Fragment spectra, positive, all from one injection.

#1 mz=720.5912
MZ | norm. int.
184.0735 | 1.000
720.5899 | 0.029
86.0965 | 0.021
The ion is C40H83NO7P+. Estimated probability 0.99.
Peak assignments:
- 184.0735 C5H15NO4P+
- 720.5899 C40H83NO7P+ precursor

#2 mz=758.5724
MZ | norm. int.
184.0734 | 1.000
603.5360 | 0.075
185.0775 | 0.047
Level 3: PC 34:2 | C42H80NO8P | [M+H]+.
Peak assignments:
- 184.0734 C5H15NO4P+
- 603.5360 C39H71O4+

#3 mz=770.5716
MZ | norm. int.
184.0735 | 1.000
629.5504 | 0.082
The ion is C43H81NO8P+. Estimated probability 0.99.
Peak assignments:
- 184.0735 C5H15NO4P+
- 629.5504 C41H73O4+

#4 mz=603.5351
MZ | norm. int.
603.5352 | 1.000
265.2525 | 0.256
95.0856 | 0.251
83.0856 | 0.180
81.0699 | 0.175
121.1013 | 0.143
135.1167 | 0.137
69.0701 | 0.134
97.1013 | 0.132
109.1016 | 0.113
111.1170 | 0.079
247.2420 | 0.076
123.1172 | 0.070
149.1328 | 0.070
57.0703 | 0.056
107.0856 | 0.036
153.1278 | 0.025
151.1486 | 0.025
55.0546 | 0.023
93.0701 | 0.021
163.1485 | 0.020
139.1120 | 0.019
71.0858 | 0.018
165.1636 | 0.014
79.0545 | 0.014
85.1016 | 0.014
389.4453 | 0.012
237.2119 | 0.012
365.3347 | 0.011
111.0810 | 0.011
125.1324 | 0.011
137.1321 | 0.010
The ion is C39H71O4+. Class: Glycerolipids. Estimated probability 1.00.
Peak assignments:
- 55.0546 C4H7+
- 57.0703 C4H9+
- 69.0701 C5H9+
- 71.0858 C5H11+
- 79.0545 C6H7+
- 81.0699 C6H9+
- 83.0856 C6H11+
- 85.1016 C6H13+
- 93.0701 C7H9+
- 95.0856 C7H11+
- 97.1013 C7H13+
- 107.0856 C8H11+
- 109.1016 C8H13+
- 111.0810 C7H11O+
- 111.1170 C8H15+
- 121.1013 C9H13+
- 123.1172 C9H15+
- 125.1324 C9H17+
- 135.1167 C10H15+
- 137.1321 C10H17+
- 139.1120 C9H15O+
- 149.1328 C11H17+
- 151.1486 C11H19+
- 153.1278 C10H17O+
- 163.1485 C12H19+
- 165.1636 C12H21+
- 247.2420 C18H31+
- 265.2525 C18H33O+
- 603.5352 C39H71O4+ precursor

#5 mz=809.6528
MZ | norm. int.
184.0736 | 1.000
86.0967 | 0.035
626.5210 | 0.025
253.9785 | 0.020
Unassigned.

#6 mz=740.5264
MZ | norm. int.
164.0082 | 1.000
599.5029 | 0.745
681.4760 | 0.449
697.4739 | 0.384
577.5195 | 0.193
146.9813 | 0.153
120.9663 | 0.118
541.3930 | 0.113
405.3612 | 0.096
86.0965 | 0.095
No annotation.

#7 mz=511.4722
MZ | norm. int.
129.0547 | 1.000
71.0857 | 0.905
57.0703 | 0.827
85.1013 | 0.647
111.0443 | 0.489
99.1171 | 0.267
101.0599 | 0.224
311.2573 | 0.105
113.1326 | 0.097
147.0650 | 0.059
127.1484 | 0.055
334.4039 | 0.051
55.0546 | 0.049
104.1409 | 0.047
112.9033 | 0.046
The ion is C32H63O4+. Class: Fatty Acyls. Estimated probability 0.98.
Peak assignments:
- 55.0546 C4H7+
- 57.0703 C4H9+
- 71.0857 C5H11+
- 85.1013 C6H13+
- 99.1171 C7H15+
- 101.0599 C5H9O2+
- 111.0443 C6H7O2+
- 113.1326 C8H17+
- 127.1484 C9H19+
- 129.0547 C6H9O3+
- 147.0650 C6H11O4+
- 311.2573 C19H35O3+

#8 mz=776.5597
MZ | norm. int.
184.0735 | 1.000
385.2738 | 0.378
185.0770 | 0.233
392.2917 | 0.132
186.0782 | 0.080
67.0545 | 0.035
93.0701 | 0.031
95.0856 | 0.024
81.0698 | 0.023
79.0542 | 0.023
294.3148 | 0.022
The ion is C45H79NO7P+. Estimated probability 0.99.
Peak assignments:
- 184.0735 C5H15NO4P+
- 385.2738 C25H37O3+
- 392.2917 C20H43NO4P+

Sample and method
Sample origin: Homo sapiens
Instrument: Thermo Q Exactive Orbitrap
Preparation in this study: Monophasic extraction from cell plates with butanol-methanol 1:1; reversed-phase Acquity CSH C18 (100 x 2.1 mm, 1.7 um) LC, Thermo Q Exactive Orbitrap, positive mode.
Material: prostate cancer cells
Genotype: THEM6 knockout 2 (CRISPR)
Strain: 22Rv1
Extract: butanol-methanol 1:1
Run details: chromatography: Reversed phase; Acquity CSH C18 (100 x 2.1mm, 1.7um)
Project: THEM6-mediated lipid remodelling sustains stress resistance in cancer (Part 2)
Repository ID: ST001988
